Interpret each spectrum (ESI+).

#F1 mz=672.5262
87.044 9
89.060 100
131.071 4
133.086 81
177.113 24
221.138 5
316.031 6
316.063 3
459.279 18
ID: C34H74NO11+; most likely C34H70O11 as [M+NH4]+. No structure assigned. Likely class: Organooxygen compounds. Retention time: 664 s.
Peak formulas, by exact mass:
- 87.044 = C4H7O2+
- 89.060 = C4H9O2+
- 133.086 = C6H13O3+
- 177.113 = C8H17O4+
- 221.138 = C10H21O5+
Structure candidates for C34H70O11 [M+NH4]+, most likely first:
- CCCCCCCCCCCCCCOCCOCCOCCOCCOCCOCCOCCOCCOCCOCCO: 28%
- CCCCCCCCCCCCC(C)OCCOCCOCCOCCOCCOCCOCCOCCOCCOCCO (in silico): 5%
- something else: 67%

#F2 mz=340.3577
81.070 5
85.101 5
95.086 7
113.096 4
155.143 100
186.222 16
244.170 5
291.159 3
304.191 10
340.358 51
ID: The ion is C22H46NO+. Retention time: 589 s.
Peak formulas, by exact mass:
- 81.070 = C6H9+
- 85.101 = C6H13+
- 95.086 = C7H11+
- 113.096 = C7H13O+
- 155.143 = C10H19O+ loss of C12H27N
- 186.222 = C12H28N+ loss of C10H18O
- 340.358 = precursor

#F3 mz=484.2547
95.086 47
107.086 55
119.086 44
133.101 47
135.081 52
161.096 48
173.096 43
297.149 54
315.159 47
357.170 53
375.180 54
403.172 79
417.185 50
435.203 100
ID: C24H38NO9+; most likely C24H34O9 as [M+NH4]+. No structure assigned. Retention time: 581 s.
Peak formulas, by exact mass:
- 95.086 = C7H11+
- 107.086 = C8H11+
- 119.086 = C9H11+
- 133.101 = C10H13+
- 135.081 = C9H11O+
- 161.096 = C11H13O+
- 173.096 = C12H13O+
- 357.170 = C21H25O5+ loss of C3H13NO4
- 375.180 = C21H27O6+ loss of C3H11NO3
- 435.203 = C23H31O8+ loss of CH7NO

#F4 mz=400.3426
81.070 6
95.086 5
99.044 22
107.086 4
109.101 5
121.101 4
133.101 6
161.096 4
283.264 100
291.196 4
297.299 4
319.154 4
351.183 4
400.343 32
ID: The ion is C23H46NO4+. Retention time: 603 s.
Peak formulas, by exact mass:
- 81.070 = C6H9+
- 95.086 = C7H11+
- 99.044 = C5H7O2+
- 107.086 = C8H11+
- 109.101 = C8H13+
- 121.101 = C9H13+
- 133.101 = C10H13+
- 283.264 = C18H35O2+ loss of C5H11NO2
- 400.343 = precursor

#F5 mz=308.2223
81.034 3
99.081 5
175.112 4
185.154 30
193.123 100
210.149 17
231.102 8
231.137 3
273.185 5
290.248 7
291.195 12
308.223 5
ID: The ion is C18H30NO3+. Retention time: 574 s.
Peak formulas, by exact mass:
- 99.081 = C6H11O+
- 185.154 = C11H21O2+ loss of C7H9NO
- 193.123 = C12H17O2+ loss of C6H13NO
- 210.149 = C12H20NO2+ loss of C6H10O
- 273.185 = C18H25O2+ loss of H2O + NH3
- 291.195 = C18H27O3+ loss of NH3
- 308.223 = precursor

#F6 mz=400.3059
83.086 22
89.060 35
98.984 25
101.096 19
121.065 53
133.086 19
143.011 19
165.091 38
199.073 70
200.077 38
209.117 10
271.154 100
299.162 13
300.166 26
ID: C22H42NO5+; most likely C22H38O5 as [M+NH4]+. No structure assigned. Likely class: Benzene and substituted derivatives. Retention time: 618 s.
Peak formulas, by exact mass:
- 83.086 = C6H11+
- 101.096 = C6H13O+
- 121.065 = C8H9O+
- 165.091 = C10H13O2+
- 209.117 = C12H17O3+ loss of C10H25NO2
- 271.154 = C14H23O5+ loss of C8H19N
Structure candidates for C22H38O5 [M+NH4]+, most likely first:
- Triton X-45(n=4), CC(C)(C)CC(C)(C)c1ccc(OCCOCCOCCOCCO)cc1: 44%
- something else: 56%

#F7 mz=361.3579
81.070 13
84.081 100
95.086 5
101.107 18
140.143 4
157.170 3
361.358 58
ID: C24H45N2+; most likely C24H44N2 as [M+H]+. No structure assigned. Retention time: 454 s.
Peak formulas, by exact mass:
- 81.070 = C6H9+
- 84.081 = C5H10N+
- 95.086 = C7H11+
- 101.107 = C5H13N2+
- 140.143 = C9H18N+
- 361.358 = precursor

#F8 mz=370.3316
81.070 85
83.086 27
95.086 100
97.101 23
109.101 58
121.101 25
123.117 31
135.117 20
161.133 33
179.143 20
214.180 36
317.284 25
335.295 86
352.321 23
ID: The ion is C22H44NO3+. Retention time: 620 s.
Peak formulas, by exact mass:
- 81.070 = C6H9+
- 83.086 = C6H11+
- 95.086 = C7H11+
- 97.101 = C7H13+
- 109.101 = C8H13+
- 121.101 = C9H13+
- 123.117 = C9H15+
- 135.117 = C10H15+
- 161.133 = C12H17+
- 179.143 = C12H19O+ loss of C10H25NO2
- 214.180 = C12H24NO2+ loss of C10H20O
- 317.284 = C22H37O+ loss of 2 H2O + NH3
- 335.295 = C22H39O2+ loss of H2O + NH3
- 352.321 = C22H42NO2+ loss of H2O

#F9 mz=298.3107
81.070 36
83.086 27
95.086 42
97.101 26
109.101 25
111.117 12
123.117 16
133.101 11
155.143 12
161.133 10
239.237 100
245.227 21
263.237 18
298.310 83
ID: The ion is C19H40NO+. Retention time: 562 s.
Peak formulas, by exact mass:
- 81.070 = C6H9+
- 83.086 = C6H11+
- 95.086 = C7H11+
- 97.101 = C7H13+
- 109.101 = C8H13+ loss of C11H27NO
- 111.117 = C8H15+ loss of C11H25NO
- 123.117 = C9H15+ loss of C10H25NO
- 155.143 = C10H19O+ loss of C9H21N
- 239.237 = C16H31O+ loss of C3H9N
- 298.310 = precursor
Structure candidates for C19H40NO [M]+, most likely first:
- trimethyl(5-oxohexadecyl)azanium, CCCCCCCCCCCC(=O)CCCC[N+](C)(C)C: 11%
- CCCCCCCCCCCCC(=O)CCC[N+](C)(C)C (in silico): 5%
- something else: 84%

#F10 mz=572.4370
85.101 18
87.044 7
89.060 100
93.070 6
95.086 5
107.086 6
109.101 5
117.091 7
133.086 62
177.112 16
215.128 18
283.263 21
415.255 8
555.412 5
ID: C28H62NO10+; most likely C28H58O10 as [M+NH4]+. No structure assigned. Likely class: Organooxygen compounds. Retention time: 610 s.
Peak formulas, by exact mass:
- 85.101 = C6H13+
- 87.044 = C4H7O2+
- 89.060 = C4H9O2+
- 93.070 = C7H9+
- 95.086 = C7H11+
- 107.086 = C8H11+
- 109.101 = C8H13+
- 117.091 = C6H13O2+
- 133.086 = C6H13O3+
- 177.112 = C8H17O4+
- 215.128 = C11H19O4+
- 283.263 = C18H35O2+
- 415.255 = C18H39O10+ loss of C10H23N
- 555.412 = C28H59O10+ loss of NH3
Structure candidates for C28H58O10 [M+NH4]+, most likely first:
- CCCCCCCCCCOCCOCCOCCOCCOCCOCCOCCOCCOCCO: 49%
- CC(C)CCCCCCCOCCOCCOCCOCCOCCOCCOCCOCCOCCO: 4%
- something else: 47%

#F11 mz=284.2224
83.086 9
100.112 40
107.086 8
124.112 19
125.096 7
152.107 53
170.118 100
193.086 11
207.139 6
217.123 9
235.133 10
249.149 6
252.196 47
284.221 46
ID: C16H30NO3+; most likely C16H29NO3 as [M+H]+. No structure assigned. Likely class: Fatty Acyls. Retention time: 550 s.
Peak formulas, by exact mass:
- 83.086 = C6H11+
- 100.112 = C6H14N+ loss of C10H16O3
- 107.086 = C8H11+ loss of C8H19NO3
- 124.112 = C8H14N+ loss of C8H16O3
- 125.096 = C8H13O+ loss of C8H17NO2
- 152.107 = C9H14NO+ loss of C7H16O2
- 170.118 = C9H16NO2+ loss of C7H14O
- 207.139 = C13H19O2+ loss of C3H11NO
- 252.196 = C15H26NO2+ loss of CH4O
- 284.221 = precursor

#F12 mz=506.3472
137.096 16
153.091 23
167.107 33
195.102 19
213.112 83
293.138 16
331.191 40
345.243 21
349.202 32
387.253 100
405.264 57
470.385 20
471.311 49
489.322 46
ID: C29H48NO6+; most likely C29H44O6 as [M+NH4]+. No structure assigned. Retention time: 644 s.
Peak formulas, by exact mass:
- 137.096 = C9H13O+
- 153.091 = C9H13O2+
- 167.107 = C10H15O2+
- 195.102 = C11H15O3+
- 213.112 = C11H17O4+
- 293.138 = C16H21O5+
- 331.191 = C20H27O4+ loss of C9H21NO2
- 345.243 = C22H33O3+ loss of C7H15NO3
- 349.202 = C20H29O5+ loss of C9H19NO
- 387.253 = C24H35O4+ loss of C5H13NO2
- 405.264 = C24H37O5+ loss of C5H11NO
- 471.311 = C29H43O5+ loss of H2O + NH3
- 489.322 = C29H45O6+ loss of NH3

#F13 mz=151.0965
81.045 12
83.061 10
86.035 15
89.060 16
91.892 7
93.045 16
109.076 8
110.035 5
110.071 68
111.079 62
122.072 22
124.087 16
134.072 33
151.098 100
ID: The ion is C7H11N4+. Retention time: 658 s.
Peak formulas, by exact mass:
- 81.045 = C4H5N2+ loss of C3H6N2
- 83.061 = C4H7N2+ loss of C3H4N2
- 93.045 = C5H5N2+ loss of C2H6N2
- 109.076 = C6H9N2+ loss of CH2N2
- 110.071 = C5H8N3+ loss of C2H3N
- 122.072 = C6H8N3+ loss of CH3N
- 124.087 = C6H10N3+ loss of HCN
- 134.072 = C7H8N3+ loss of NH3
- 151.098 = precursor

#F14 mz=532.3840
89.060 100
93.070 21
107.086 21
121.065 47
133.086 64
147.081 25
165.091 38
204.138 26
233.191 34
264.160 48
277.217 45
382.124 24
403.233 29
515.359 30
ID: The ion is C28H54NO8+. Likely class: Benzene and substituted derivatives. Retention time: 617 s.
Peak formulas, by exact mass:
- 93.070 = C7H9+
- 107.086 = C8H11+
- 121.065 = C8H9O+
- 147.081 = C10H11O+
- 165.091 = C10H13O2+
- 204.138 = C13H18NO+
- 233.191 = C16H25O+
- 264.160 = C15H22NO3+
- 277.217 = C18H29O2+
- 403.233 = C20H35O8+ loss of C8H19N
- 515.359 = C28H51O8+ loss of NH3

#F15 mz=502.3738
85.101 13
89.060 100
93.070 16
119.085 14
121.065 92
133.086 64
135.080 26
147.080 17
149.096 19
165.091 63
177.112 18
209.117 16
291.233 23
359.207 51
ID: The ion is C27H52NO7+. Likely class: Benzene and substituted derivatives. Retention time: 639 s.
Peak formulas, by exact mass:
- 85.101 = C6H13+
- 93.070 = C7H9+
- 119.085 = C9H11+
- 121.065 = C8H9O+
- 135.080 = C9H11O+
- 147.080 = C10H11O+
- 149.096 = C10H13O+
- 165.091 = C10H13O2+
- 209.117 = C12H17O3+
- 359.207 = C18H31O7+ loss of C9H21N

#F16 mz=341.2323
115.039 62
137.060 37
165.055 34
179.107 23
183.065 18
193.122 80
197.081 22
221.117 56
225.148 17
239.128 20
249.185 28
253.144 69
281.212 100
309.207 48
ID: C19H33O5+; most likely C19H32O5 as [M+H]+. No structure assigned. Retention time: 631 s.
Peak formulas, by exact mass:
- 115.039 = C5H7O3+
- 137.060 = C8H9O2+
- 165.055 = C9H9O3+ loss of C10H24O2
- 179.107 = C11H15O2+ loss of C8H18O3
- 183.065 = C9H11O4+ loss of C10H22O
- 193.122 = C12H17O2+ loss of C7H16O3
- 197.081 = C10H13O4+ loss of C9H20O
- 225.148 = C13H21O3+ loss of C6H12O2
- 239.128 = C13H19O4+ loss of C6H14O
- 249.185 = C16H25O2+ loss of C3H8O3
- 253.144 = C14H21O4+ loss of C5H12O
- 281.212 = C17H29O3+ loss of C2H4O2
- 309.207 = C18H29O4+ loss of CH4O

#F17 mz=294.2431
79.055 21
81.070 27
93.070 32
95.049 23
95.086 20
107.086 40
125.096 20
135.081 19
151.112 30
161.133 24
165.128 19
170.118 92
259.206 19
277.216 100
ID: The ion is C18H32NO2+. Retention time: 599 s.
Peak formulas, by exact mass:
- 79.055 = C6H7+
- 81.070 = C6H9+
- 93.070 = C7H9+
- 95.049 = C6H7O+ loss of C12H25NO
- 95.086 = C7H11+ loss of C11H21NO2
- 107.086 = C8H11+ loss of C10H21NO2
- 125.096 = C8H13O+ loss of C10H19NO
- 135.081 = C9H11O+ loss of C9H21NO
- 151.112 = C10H15O+ loss of C8H17NO
- 161.133 = C12H17+ loss of C6H15NO2
- 165.128 = C11H17O+ loss of C7H15NO
- 170.118 = C9H16NO2+ loss of C9H16
- 259.206 = C18H27O+ loss of H2O + NH3
- 277.216 = C18H29O2+ loss of NH3

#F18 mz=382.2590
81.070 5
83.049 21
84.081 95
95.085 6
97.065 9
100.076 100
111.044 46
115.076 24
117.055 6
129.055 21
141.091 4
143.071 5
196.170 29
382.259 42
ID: Ion formula probably C21H36NO5+. Retention time: 635 s.
Peak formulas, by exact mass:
- 81.070 = C6H9+
- 83.049 = C5H7O+
- 84.081 = C5H10N+
- 95.085 = C7H11+
- 97.065 = C6H9O+
- 100.076 = C5H10NO+
- 111.044 = C6H7O2+
- 115.076 = C6H11O2+
- 117.055 = C5H9O3+
- 129.055 = C6H9O3+
- 141.091 = C8H13O2+
- 143.071 = C7H11O3+
- 196.170 = C12H22NO+ loss of C9H14O4
- 382.259 = precursor

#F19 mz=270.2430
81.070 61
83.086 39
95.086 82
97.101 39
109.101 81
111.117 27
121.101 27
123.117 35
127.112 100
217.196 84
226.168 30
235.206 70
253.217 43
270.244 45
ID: The ion is C16H32NO2+. Retention time: 590 s.
Peak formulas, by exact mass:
- 81.070 = C6H9+ loss of C10H23NO2
- 83.086 = C6H11+ loss of C10H21NO2
- 95.086 = C7H11+ loss of C9H21NO2
- 97.101 = C7H13+ loss of C9H19NO2
- 109.101 = C8H13+ loss of C8H19NO2
- 111.117 = C8H15+ loss of C8H17NO2
- 121.101 = C9H13+ loss of C7H19NO2
- 123.117 = C9H15+ loss of C7H17NO2
- 127.112 = C8H15O+ loss of C8H17NO
- 217.196 = C16H25+ loss of 2 H2O + NH3
- 235.206 = C16H27O+ loss of H2O + NH3
- 253.217 = C16H29O2+ loss of NH3
- 270.244 = precursor

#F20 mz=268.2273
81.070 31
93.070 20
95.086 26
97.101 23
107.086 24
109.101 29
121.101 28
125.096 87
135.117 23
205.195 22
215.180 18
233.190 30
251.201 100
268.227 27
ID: The ion is C16H30NO2+. Retention time: 571 s.
Peak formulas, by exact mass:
- 81.070 = C6H9+ loss of C10H21NO2
- 93.070 = C7H9+ loss of C9H21NO2
- 95.086 = C7H11+ loss of C9H19NO2
- 97.101 = C7H13+ loss of C9H17NO2
- 107.086 = C8H11+ loss of C8H19NO2
- 109.101 = C8H13+ loss of C8H17NO2
- 121.101 = C9H13+ loss of C7H17NO2
- 125.096 = C8H13O+ loss of C8H17NO
- 135.117 = C10H15+ loss of C6H15NO2
- 205.195 = C15H25+ loss of CH5NO2
- 215.180 = C16H23+ loss of 2 H2O + NH3
- 233.190 = C16H25O+ loss of H2O + NH3
- 251.201 = C16H27O2+ loss of NH3
- 268.227 = precursor

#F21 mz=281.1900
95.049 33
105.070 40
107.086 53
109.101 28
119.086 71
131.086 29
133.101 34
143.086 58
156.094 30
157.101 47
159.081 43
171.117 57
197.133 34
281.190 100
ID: The ion is C20H25O+. Retention time: 641 s.
Peak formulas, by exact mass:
- 95.049 = C6H7O+ loss of C14H18
- 105.070 = C8H9+ loss of C12H16O
- 107.086 = C8H11+ loss of C12H14O
- 109.101 = C8H13+ loss of C12H12O
- 119.086 = C9H11+ loss of C11H14O
- 131.086 = C10H11+ loss of C10H14O
- 133.101 = C10H13+ loss of C10H12O
- 143.086 = C11H11+ loss of C9H14O
- 156.094 = C12H12+•
- 157.101 = C12H13+ loss of C8H12O
- 159.081 = C11H11O+ loss of C9H14
- 171.117 = C13H15+ loss of C7H10O
- 197.133 = C15H17+ loss of C5H8O
- 281.190 = precursor

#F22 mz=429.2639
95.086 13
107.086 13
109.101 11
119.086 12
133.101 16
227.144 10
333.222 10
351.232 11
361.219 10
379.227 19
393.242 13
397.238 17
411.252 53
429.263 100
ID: The ion is C26H37O5+. Retention time: 651 s.
Peak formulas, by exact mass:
- 95.086 = C7H11+
- 107.086 = C8H11+
- 109.101 = C8H13+
- 119.086 = C9H11+
- 133.101 = C10H13+
- 227.144 = C16H19O+
- 333.222 = C24H29O+ loss of C2H8O4
- 351.232 = C24H31O2+ loss of C2H6O3
- 379.227 = C25H31O3+ loss of CH6O2
- 397.238 = C25H33O4+ loss of CH4O
- 411.252 = C26H35O4+ loss of H2O
- 429.263 = precursor

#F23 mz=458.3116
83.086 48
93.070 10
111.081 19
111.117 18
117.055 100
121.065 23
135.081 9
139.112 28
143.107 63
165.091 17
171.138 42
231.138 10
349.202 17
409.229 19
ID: C24H44NO7+; most likely C24H40O7 as [M+NH4]+. No structure assigned. Retention time: 588 s.
Peak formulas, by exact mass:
- 83.086 = C6H11+
- 93.070 = C7H9+
- 111.081 = C7H11O+
- 111.117 = C8H15+
- 117.055 = C5H9O3+
- 121.065 = C8H9O+
- 135.081 = C9H11O+
- 139.112 = C9H15O+
- 143.107 = C8H15O2+
- 165.091 = C10H13O2+
- 171.138 = C10H19O2+
- 231.138 = C15H19O2+

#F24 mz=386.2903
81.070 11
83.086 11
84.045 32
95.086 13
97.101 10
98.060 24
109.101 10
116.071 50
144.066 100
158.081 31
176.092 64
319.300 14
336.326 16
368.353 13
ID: Level 3: related to the [M+H]+ ion of aminoadipic-acid-C14:0, CCCCCCCCCCCCCC(=O)NC(CCCC(=O)O)C(=O)O, with +CH2 (+14.0157 Da). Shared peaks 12, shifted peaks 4. Likely C21H39NO5, observed as [M+H]+. Reads as one more CH2 (methylated form or homolog). The formula is firmer than the structure. Retention time: 649 s.
Peak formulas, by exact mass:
- 81.070 = C6H9+
- 83.086 = C6H11+
- 84.045 = C4H6NO+
- 95.086 = C7H11+
- 97.101 = C7H13+
- 98.060 = C5H8NO+
- 109.101 = C8H13+
- 116.071 = C5H10NO2+
- 144.066 = C6H10NO3+
- 158.081 = C7H12NO3+
- 176.092 = C7H14NO4+

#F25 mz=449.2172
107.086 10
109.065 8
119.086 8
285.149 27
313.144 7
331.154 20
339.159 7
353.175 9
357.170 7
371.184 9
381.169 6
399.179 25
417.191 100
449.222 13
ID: C24H33O8+; most likely C24H32O8 as [M+H]+. No structure assigned. Retention time: 559 s.
Peak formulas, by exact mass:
- 107.086 = C8H11+
- 109.065 = C7H9O+
- 119.086 = C9H11+
- 285.149 = C18H21O3+ loss of C6H12O5
- 313.144 = C19H21O4+ loss of C5H12O4
- 331.154 = C19H23O5+ loss of C5H10O3
- 339.159 = C21H23O4+ loss of C3H10O4
- 353.175 = C22H25O4+ loss of C2H8O4
- 357.170 = C21H25O5+ loss of C3H8O3
- 381.169 = C23H25O5+ loss of CH8O3
- 417.191 = C23H29O7+ loss of CH4O
- 449.222 = precursor

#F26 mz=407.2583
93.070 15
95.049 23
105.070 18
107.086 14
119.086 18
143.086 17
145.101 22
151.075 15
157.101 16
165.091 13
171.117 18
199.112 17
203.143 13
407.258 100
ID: Ion formula probably C27H35O3+. Retention time: 460 s.
Peak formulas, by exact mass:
- 93.070 = C7H9+
- 95.049 = C6H7O+
- 105.070 = C8H9+
- 107.086 = C8H11+
- 119.086 = C9H11+
- 143.086 = C11H11+
- 145.101 = C11H13+
- 151.075 = C9H11O2+
- 157.101 = C12H13+
- 165.091 = C10H13O2+
- 171.117 = C13H15+
- 199.112 = C14H15O+
- 203.143 = C14H19O+
- 407.258 = precursor

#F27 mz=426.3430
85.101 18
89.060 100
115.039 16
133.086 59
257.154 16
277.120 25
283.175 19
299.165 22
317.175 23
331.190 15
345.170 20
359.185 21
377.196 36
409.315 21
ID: C21H48NO7+; most likely C21H44O7 as [M+NH4]+. No structure assigned. Likely class: Organooxygen compounds. Retention time: 593 s.
Peak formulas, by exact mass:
- 85.101 = C6H13+
- 89.060 = C4H9O2+
- 115.039 = C5H7O3+
- 133.086 = C6H13O3+
- 283.175 = C12H27O7+ loss of C9H21N
Structure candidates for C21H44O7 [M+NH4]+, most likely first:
- CCCCCCCCCOCCOCCOCCOCCOCCOCCO: 27%
- something else: 73%

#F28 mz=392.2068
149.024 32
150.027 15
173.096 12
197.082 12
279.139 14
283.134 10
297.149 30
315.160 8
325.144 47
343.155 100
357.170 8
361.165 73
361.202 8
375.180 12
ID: C21H30NO6+; most likely C21H26O6 as [M+NH4]+. No structure assigned. Retention time: 545 s.
Peak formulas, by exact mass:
- 149.024 = C8H5O3+
- 173.096 = C12H13O+
- 197.082 = C10H13O4+ loss of C11H17NO2
- 283.134 = C18H19O3+ loss of C3H11NO3
- 297.149 = C19H21O3+ loss of C2H9NO3
- 315.160 = C19H23O4+ loss of C2H7NO2
- 325.144 = C20H21O4+ loss of CH9NO2
- 343.155 = C20H23O5+ loss of CH7NO
- 357.170 = C21H25O5+ loss of H2O + NH3
- 361.165 = C20H25O6+ loss of CH5N
- 375.180 = C21H27O6+ loss of NH3

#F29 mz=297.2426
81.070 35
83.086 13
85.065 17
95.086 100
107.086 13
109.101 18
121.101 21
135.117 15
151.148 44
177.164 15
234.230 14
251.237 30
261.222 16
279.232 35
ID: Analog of 8-hydroxy-8-(3-octyloxiran-2-yl)octanoic acid (CCCCCCCCC1OC1C(O)CCCCCCC(=O)O); mass difference -18.0106, -H2O. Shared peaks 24, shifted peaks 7. Ion formula C18H33O3+. The formula is firmer than the structure. Retention time: 625 s.
Peak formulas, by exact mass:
- 81.070 = C6H9+
- 83.086 = C6H11+
- 95.086 = C7H11+
- 107.086 = C8H11+ loss of C10H22O3
- 109.101 = C8H13+ loss of C10H20O3
- 121.101 = C9H13+ loss of C9H20O3
- 135.117 = C10H15+ loss of C8H18O3
- 151.148 = C11H19+ loss of C7H14O3
- 177.164 = C13H21+ loss of C5H12O3
- 251.237 = C17H31O+ loss of CH2O2
- 261.222 = C18H29O+ loss of 2 H2O
- 279.232 = C18H31O2+ loss of H2O

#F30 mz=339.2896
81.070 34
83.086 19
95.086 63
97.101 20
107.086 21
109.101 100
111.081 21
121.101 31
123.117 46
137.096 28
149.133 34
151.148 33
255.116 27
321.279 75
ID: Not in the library, but it fragments like FA 20:2 offset by +30.0106 = +CH2O. (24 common, 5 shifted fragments) So [M+H]+ of C21H38O3. The link is tentative. Retention time: 641 s.
Peak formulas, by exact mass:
- 81.070 = C6H9+
- 83.086 = C6H11+
- 95.086 = C7H11+
- 97.101 = C7H13+
- 107.086 = C8H11+
- 109.101 = C8H13+
- 111.081 = C7H11O+
- 121.101 = C9H13+
- 123.117 = C9H15+
- 137.096 = C9H13O+
- 149.133 = C11H17+ loss of C10H22O3
- 151.148 = C11H19+ loss of C10H20O3
- 321.279 = C21H37O2+ loss of H2O

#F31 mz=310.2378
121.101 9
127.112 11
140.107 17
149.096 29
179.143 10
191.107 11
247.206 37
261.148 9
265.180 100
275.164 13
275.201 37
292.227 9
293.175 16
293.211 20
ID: The ion is C18H32NO3+. Retention time: 583 s.
Peak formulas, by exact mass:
- 121.101 = C9H13+ loss of C9H19NO3
- 127.112 = C8H15O+ loss of C10H17NO2
- 149.096 = C10H13O+ loss of C8H19NO2
- 179.143 = C12H19O+ loss of C6H13NO2
- 247.206 = C17H27O+ loss of CH5NO2
- 265.180 = C16H25O3+ loss of C2H7N
- 275.201 = C18H27O2+ loss of H2O + NH3
- 292.227 = C18H30NO2+ loss of H2O
- 293.211 = C18H29O3+ loss of NH3

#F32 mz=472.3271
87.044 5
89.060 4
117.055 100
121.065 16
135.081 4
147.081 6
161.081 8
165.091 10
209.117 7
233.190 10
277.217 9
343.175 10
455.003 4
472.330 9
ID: C25H46NO7+; most likely C25H42O7 as [M+NH4]+. No structure assigned. Likely class: Benzene and substituted derivatives. Retention time: 639 s.
Peak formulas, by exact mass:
- 87.044 = C4H7O2+
- 117.055 = C5H9O3+
- 121.065 = C8H9O+
- 135.081 = C9H11O+
- 147.081 = C10H11O+
- 161.081 = C7H13O4+
- 165.091 = C10H13O2+
- 209.117 = C12H17O3+
- 233.190 = C16H25O+
- 277.217 = C18H29O2+ loss of C7H17NO5
- 343.175 = C17H27O7+ loss of C8H19N
- 472.330 = precursor
Structure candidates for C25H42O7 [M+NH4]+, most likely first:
- COC(=O)COCCOCCOCCOCCOc1ccc(C(C)(C)CC(C)(C)C)cc1 (in silico): 21%
- CCCCCCCCc1ccc(OCCOCCOCCOCCOCC(=O)OC)cc1: 4%
- something else: 75%

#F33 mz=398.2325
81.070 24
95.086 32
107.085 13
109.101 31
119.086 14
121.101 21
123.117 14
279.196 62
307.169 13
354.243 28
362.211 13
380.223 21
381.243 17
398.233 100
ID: The ion is C24H32NO4+. Retention time: 646 s.
Peak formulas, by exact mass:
- 81.070 = C6H9+
- 95.086 = C7H11+
- 107.085 = C8H11+
- 109.101 = C8H13+
- 119.086 = C9H11+
- 121.101 = C9H13+
- 123.117 = C9H15+
- 279.196 = C17H27O3+ loss of C7H5NO
- 307.169 = C21H23O2+ loss of C3H9NO2
- 354.243 = C23H32NO2+ loss of CO2
- 380.223 = C24H30NO3+ loss of H2O
- 398.233 = precursor

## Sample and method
Source given for the study: Ocean Environmental Samples
MS platform: Q Exactive
Method: Q Exactive LC-MS
Study: 220420 PlumesBlooms EnvMetabOrbi
Repository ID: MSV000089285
